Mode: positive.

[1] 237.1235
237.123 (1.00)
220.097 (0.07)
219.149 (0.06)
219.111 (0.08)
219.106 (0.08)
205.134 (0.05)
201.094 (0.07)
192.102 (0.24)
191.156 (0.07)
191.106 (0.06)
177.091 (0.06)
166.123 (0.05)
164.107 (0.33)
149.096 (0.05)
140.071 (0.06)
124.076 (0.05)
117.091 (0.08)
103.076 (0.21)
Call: The ion is C12H17N2O3+. It comes off at 232 s.

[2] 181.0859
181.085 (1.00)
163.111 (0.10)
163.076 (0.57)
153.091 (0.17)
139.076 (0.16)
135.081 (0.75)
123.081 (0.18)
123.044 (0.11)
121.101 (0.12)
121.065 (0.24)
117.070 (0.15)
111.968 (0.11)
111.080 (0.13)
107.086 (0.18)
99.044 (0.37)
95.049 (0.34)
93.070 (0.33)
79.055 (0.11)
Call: The ion is C10H13O3+. Possibly formed in the source. It comes off at 236 s.

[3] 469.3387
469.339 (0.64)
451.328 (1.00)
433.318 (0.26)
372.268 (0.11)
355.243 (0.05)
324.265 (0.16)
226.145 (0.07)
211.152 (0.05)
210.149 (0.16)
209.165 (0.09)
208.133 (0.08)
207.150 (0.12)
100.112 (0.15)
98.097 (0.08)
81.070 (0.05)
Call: C24H45N4O5+; most likely C24H44N4O5 as [M+H]+. No structure assigned. It comes off at 237 s.

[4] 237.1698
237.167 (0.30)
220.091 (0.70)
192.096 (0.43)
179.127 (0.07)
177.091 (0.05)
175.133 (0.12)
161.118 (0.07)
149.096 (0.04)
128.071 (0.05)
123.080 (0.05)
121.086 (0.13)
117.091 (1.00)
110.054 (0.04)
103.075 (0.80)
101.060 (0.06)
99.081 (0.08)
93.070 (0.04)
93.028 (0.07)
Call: Assigned ions: 175.133 C9H19O3+, 121.086 C5H13O3+, 117.091 C6H13O2+, 103.075 C5H11O2+. C11H25O5+; most likely C11H24O5 as [M+H]+. No structure assigned. It comes off at 239 s.

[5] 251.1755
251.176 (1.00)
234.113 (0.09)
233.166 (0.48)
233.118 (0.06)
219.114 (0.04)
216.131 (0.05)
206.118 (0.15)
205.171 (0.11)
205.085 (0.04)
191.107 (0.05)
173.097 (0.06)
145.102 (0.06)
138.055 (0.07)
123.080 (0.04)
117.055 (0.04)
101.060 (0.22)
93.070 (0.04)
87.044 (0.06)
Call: The ion is C14H23N2O2+. It comes off at 240 s.

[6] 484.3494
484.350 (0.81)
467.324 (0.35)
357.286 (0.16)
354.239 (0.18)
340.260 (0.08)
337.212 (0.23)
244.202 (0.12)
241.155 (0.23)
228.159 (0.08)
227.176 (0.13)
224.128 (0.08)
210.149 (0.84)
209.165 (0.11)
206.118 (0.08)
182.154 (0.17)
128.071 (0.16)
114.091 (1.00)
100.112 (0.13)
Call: Main product ions: 467.324 C24H43N4O5+, 354.239 C18H32N3O4+, 337.212 C18H29N2O4+, 241.155 C12H21N2O3+, 210.149 C12H20NO2+, 114.091 C6H12NO+. C24H46N5O5+; most likely C24H45N5O5 as [M+H]+. No structure assigned. It comes off at 240 s.

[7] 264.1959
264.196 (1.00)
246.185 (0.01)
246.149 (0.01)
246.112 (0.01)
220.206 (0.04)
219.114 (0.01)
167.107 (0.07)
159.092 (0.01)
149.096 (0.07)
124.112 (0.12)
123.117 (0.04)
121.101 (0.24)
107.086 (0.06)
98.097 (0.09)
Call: Assigned ions: 167.107 C10H15O2+, 149.096 C10H13O+, 124.112 C8H14N+, 121.101 C9H13+, 107.086 C8H11+, 98.097 C6H12N+. The ion is C16H26NO2+. It comes off at 240 s.

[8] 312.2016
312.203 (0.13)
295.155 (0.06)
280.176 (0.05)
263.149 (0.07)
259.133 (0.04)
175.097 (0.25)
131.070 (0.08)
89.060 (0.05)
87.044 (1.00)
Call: Main product ions: 263.149 C12H23O6+, 131.070 C6H11O3+, 87.044 C4H7O2+. C13H30NO7+; most likely C13H26O7 as [M+NH4]+. No structure assigned. Class: Organooxygen compounds. It comes off at 243 s.
Ranked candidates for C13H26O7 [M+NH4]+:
- 18% COCCOCCOCCOCCOCCOC(C)=O
- 7% 2-methoxy-1,4,7,10,13,16-hexaoxacyclooctadecane, COC1COCCOCCOCCOCCOCCO1
- 3% COCCOCCOCCOCCOCCOCC=O
- 72% not listed

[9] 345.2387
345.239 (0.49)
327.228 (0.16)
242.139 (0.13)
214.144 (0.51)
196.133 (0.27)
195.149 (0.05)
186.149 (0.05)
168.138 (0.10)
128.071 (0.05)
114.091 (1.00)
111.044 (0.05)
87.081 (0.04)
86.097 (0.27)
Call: C17H33N2O5+; most likely C17H32N2O5 as [M+H]+. No structure assigned. It comes off at 245 s.

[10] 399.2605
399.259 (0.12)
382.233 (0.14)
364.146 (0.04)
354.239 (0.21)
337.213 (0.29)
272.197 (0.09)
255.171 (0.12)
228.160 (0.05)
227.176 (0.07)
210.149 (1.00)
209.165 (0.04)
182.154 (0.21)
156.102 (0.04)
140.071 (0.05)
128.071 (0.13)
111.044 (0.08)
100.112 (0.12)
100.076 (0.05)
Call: The ion is C19H35N4O5+. It comes off at 245 s.

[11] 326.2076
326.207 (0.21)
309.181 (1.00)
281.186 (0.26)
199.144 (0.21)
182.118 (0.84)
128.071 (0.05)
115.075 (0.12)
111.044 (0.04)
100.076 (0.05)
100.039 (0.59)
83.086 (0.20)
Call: The ion is C16H28N3O4+. It comes off at 246 s.

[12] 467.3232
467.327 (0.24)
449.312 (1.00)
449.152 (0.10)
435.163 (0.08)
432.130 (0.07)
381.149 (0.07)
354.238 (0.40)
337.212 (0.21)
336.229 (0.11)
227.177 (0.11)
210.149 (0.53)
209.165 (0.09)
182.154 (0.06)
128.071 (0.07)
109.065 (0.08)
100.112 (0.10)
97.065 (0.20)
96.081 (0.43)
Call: C24H43N4O5+; most likely C24H42N4O5 as [M+H]+. No structure assigned. Class: Lactams. It comes off at 249 s.

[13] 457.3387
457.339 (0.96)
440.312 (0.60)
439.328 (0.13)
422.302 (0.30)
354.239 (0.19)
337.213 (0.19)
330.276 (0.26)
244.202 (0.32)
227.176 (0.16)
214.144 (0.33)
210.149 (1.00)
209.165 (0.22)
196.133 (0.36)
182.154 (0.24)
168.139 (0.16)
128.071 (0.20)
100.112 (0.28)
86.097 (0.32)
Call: Main product ions: 440.312 C23H42N3O5+, 210.149 C12H20NO2+, 196.133 C11H18NO2+. C23H45N4O5+; most likely C23H44N4O5 as [M+H]+. No structure assigned. It comes off at 250 s.

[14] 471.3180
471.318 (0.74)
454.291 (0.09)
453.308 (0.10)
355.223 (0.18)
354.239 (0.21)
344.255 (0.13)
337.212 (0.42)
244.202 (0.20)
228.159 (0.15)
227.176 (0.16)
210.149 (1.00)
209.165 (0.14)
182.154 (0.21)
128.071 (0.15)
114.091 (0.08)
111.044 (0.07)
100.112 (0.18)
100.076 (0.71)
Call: C23H43N4O6+; most likely C23H42N4O6 as [M+H]+. No structure assigned. It comes off at 251 s.

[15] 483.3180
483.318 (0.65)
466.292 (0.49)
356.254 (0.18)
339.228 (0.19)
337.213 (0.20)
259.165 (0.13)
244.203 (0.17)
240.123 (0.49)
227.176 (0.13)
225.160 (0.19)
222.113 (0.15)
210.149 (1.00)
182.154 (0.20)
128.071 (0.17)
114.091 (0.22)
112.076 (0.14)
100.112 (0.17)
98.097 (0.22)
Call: C24H43N4O6+; most likely C24H42N4O6 as [M+H]+. No structure assigned. It comes off at 253 s.

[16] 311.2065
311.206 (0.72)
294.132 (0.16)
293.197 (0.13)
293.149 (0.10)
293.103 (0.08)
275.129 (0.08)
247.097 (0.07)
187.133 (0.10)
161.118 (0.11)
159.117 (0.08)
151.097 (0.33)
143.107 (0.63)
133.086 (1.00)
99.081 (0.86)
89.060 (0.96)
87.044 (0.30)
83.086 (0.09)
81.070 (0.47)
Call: C14H31O7+; most likely C14H30O7 as [M+H]+. No structure assigned. It comes off at 254 s.

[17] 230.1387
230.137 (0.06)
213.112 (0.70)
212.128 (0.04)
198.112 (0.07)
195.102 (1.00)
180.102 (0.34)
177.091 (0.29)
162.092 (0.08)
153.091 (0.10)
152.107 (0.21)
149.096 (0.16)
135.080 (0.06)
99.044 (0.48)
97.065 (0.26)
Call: The ion is C11H20NO4+. It comes off at 256 s.

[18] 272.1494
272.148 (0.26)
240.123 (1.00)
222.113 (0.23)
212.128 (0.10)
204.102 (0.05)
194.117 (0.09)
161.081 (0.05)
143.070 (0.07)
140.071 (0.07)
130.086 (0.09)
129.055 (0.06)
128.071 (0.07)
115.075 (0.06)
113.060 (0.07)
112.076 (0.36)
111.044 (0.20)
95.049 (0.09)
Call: The ion is C13H22NO5+. It comes off at 257 s.

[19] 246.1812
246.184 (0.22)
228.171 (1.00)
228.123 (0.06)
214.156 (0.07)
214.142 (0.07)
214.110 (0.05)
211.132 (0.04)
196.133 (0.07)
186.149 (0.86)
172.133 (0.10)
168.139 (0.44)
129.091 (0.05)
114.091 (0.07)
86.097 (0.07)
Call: Main product ions: 228.171 C11H22N3O2+, 186.149 C10H20NO2+, 168.139 C10H18NO+. C11H24N3O3+; most likely C11H23N3O3 as [M+H]+. No structure assigned. It comes off at 260 s.

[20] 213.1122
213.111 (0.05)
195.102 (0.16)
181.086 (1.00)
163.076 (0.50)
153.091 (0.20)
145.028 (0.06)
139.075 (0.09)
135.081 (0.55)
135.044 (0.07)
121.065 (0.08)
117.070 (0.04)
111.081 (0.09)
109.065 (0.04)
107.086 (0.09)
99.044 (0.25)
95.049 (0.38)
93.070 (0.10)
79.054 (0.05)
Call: The ion is C11H17O4+. It comes off at 260 s.

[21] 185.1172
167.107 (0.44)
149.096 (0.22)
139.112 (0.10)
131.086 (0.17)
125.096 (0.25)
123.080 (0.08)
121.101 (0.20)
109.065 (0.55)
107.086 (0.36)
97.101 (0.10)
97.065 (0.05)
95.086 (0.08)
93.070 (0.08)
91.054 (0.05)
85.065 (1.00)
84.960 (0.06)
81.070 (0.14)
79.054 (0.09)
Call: Assigned ions: 167.107 C10H15O2+, 109.065 C7H9O+, 85.065 C5H9O+. The ion is C10H17O3+. It comes off at 261 s.

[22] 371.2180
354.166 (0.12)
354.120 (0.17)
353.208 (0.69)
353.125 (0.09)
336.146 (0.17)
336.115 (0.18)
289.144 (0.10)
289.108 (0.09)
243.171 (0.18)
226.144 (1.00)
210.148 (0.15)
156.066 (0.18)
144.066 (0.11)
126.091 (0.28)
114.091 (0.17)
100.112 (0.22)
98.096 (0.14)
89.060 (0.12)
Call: Tentative composition C18H31N2O6+. It comes off at 261 s.

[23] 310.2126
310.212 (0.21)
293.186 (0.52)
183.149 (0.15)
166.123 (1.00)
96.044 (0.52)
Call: Fragment formulas: 293.186 C16H25N2O3+, 166.123 C10H16NO+, 96.044 C5H6NO+. The ion is C16H28N3O3+. It comes off at 262 s.

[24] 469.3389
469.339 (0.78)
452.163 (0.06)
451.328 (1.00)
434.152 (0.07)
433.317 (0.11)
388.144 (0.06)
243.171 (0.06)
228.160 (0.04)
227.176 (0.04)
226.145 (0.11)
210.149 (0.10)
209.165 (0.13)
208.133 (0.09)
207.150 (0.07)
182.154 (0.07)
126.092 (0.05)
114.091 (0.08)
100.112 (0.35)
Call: Fragment formulas: 451.328 C24H43N4O4+, 433.317 C24H41N4O3+, 226.145 C12H20NO3+, 210.149 C12H20NO2+, 209.165 C12H21N2O+, 100.112 C6H14N+. C24H45N4O5+; most likely C24H44N4O5 as [M+H]+. No structure assigned. It comes off at 262 s.

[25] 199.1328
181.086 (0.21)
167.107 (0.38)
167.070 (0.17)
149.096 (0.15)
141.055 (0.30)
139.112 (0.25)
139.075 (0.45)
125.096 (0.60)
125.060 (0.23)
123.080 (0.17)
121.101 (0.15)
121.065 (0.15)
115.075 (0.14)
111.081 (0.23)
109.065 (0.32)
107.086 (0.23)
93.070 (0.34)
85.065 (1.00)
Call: The ion is C11H19O3+. It comes off at 263 s.

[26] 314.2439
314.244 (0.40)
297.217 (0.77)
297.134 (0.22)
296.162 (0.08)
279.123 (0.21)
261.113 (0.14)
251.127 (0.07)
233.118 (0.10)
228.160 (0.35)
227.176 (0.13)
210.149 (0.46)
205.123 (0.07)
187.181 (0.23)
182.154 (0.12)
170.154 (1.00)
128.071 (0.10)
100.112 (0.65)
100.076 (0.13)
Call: C16H32N3O3+; most likely C16H31N3O3 as [M+H]+. No structure assigned. It comes off at 266 s.

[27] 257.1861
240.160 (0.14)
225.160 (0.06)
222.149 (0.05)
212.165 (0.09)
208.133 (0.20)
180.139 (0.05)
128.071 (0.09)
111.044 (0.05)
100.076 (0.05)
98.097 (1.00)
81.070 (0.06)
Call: C13H25N2O3+; most likely C13H24N2O3 as [M+H]+. No structure assigned. It comes off at 268 s.

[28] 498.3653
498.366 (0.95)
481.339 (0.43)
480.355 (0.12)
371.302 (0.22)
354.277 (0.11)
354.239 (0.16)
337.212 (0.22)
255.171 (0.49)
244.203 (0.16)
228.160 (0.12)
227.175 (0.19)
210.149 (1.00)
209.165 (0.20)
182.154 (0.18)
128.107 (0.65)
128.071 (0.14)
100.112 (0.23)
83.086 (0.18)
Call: C25H48N5O5+; most likely C25H47N5O5 as [M+H]+. No structure assigned. It comes off at 270 s.

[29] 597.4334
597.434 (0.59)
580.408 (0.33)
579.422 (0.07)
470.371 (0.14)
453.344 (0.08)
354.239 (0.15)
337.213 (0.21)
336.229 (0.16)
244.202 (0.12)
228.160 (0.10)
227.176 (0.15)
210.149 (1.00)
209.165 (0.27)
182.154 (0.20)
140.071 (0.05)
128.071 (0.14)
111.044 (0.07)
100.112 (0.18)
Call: C30H57N6O6+; most likely C30H56N6O6 as [M+H]+. No structure assigned. Class: Fatty Acyls. It comes off at 273 s.
Ranked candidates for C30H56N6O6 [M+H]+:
- 14% NC(=O)CCCCC(=O)NCCCCCCNC(=O)CCCCC(=O)NCCCCCCNC(=O)CCCCC(N)=O (in silico)
- 86% not listed

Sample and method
Source given for the study: environmental samples
MS platform: Q Exactive
Setting: coral reef
Material: reef water dissolved organic matter
Study: Moorea2021 Diel PearlJam Recharge
Tags: Coral reefs, DOM
Accession: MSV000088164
